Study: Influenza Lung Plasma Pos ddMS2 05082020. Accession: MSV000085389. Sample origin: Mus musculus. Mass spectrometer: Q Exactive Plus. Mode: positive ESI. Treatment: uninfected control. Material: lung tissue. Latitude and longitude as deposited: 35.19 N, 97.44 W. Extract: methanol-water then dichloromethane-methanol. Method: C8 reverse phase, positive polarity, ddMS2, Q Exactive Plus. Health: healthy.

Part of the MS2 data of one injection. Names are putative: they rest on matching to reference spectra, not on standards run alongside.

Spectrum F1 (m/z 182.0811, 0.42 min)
91.0547:21.98[C7H7+] 95.0496:9.16[C6H7O+] 119.0495:32.64[C8H7O+] 121.0652:1.38
123.0443:45.09[C7H7O2+] 136.0759:100.00[C8H10NO+] 147.0442:17.10[C9H7O2+] 159.0134:2.46
165.0548:42.68[C9H9O3+] 182.0814:4.92[C9H12NO3+ (precursor)]
Ion formula C9H12NO3+; adduct and structure open. Class: Carboxylic acids and derivatives.

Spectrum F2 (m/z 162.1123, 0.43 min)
60.0816:24.93[C3H10N+] 84.0450:4.27[C4H6NO+] 85.0290:13.07[C4H5O2+] 98.0606:3.50[C5H8NO+]
102.0918:10.53[C5H12NO+] 103.0395:33.89[C4H7O3+] 116.0710:3.89[C5H10NO2+] 130.0502:1.36
144.0656:1.25 162.1127:100.00[C7H16NO3+ (precursor)]
Ion formula C7H16NO3+; adduct and structure open.

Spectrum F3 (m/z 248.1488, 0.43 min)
60.0816:10.98[C3H10N+] 85.0290:100.00[C4H5O2+] 87.0447:3.98 98.9847:3.14
103.0395:10.97[C4H7O3+] 144.1021:3.15[C7H14NO2+] 144.9977:2.42 150.0551:6.45
189.0761:7.21[C8H13O5+] 248.1493:67.04[C11H22NO5+ (precursor)]
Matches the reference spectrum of CAR 4:0;O: C11H21NO5, ion [M+H]+. Belongs to acylcarnitine.

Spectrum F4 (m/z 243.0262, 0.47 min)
69.0342:19.35[C4H5O+] 81.0342:13.67[C5H5O+] 85.0291:18.75[C4H5O2+] 98.9847:100.00[H4O4P+]
109.0288:36.35[C6H5O2+] 127.0393:26.66[C6H7O3+] 154.0315:15.33 180.0476:16.83
198.0575:14.94 211.0538:20.72
Ion formula C6H12O8P+; adduct and structure open. Class: Organooxygen compounds.

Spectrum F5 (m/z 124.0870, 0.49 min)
56.0500:0.79 66.0346:2.47[C4H4N+] 80.0501:11.14[C5H6N+] 81.0535:3.41
83.0608:0.89 96.0448:2.01 97.0484:1.20 97.0767:3.00[C5H9N2+]
107.0608:30.03[C6H7N2+] 124.0872:100.00[C6H10N3+ (precursor)]
Ion formula C6H10N3+; adduct and structure open.

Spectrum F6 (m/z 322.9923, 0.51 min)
67.0187:8.28[C4H3O+] 81.0342:18.75[C5H5O+] 84.0451:6.01 98.9847:38.96[H4O4P+]
99.0446:5.78[C5H7O2+] 109.0289:93.75[C6H5O2+] 127.0393:100.00[C6H7O3+] 207.0057:55.52
304.9814:6.26 322.9927:24.71[C6H13O11P2+ (precursor)]
Ion formula C6H13O11P2+; adduct and structure open. Class: Organooxygen compounds.
Possible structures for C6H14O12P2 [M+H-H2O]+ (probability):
  0.30 Fosfructose, O=P(O)(O)OCC1OC(O)(COP(=O)(O)O)C(O)C1O
  0.07 1,6-di-O-phosphono-fructose, O=C(COP(=O)(O)O)C(O)C(O)C(O)COP(=O)(O)O
  0.63 other

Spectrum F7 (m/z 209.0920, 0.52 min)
74.0245:21.29[C2H4NO2+] 94.0657:100.00[C6H8N+] 118.0656:32.57[C8H8N+] 120.0448:32.57[C7H6NO+]
136.0759:38.18[C8H10NO+] 146.0604:71.48[C9H8NO+] 150.0551:21.78[C8H8NO2+] 174.0547:33.47[C10H8NO2+]
192.0658:65.28[C10H10NO3+] 209.0928:34.86[C10H13N2O3+ (precursor)]
Tentative: Kynurenine (C10H12N2O3, [M+H]+), Nc1ccccc1C(=O)CC(N)C(=O)O, or a close isomer. Compound class: Organooxygen compounds.

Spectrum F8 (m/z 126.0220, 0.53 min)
80.0502:2.57 83.0610:3.58 84.0449:2.92 84.0644:4.41
84.9604:27.15 98.0607:2.80 102.9708:4.63 108.0119:53.27[C2H6NO2S+]
108.0449:2.37 126.0223:100.00[C2H8NO3S+ (precursor)]
[M+H]+ of C2H7NO3S: Taurine, NCCS(=O)(=O)O. Class: Organic sulfonic acids and derivatives.
Possible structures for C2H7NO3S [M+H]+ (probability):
  0.95 Taurine, NCCS(=O)(=O)O
  0.05 other
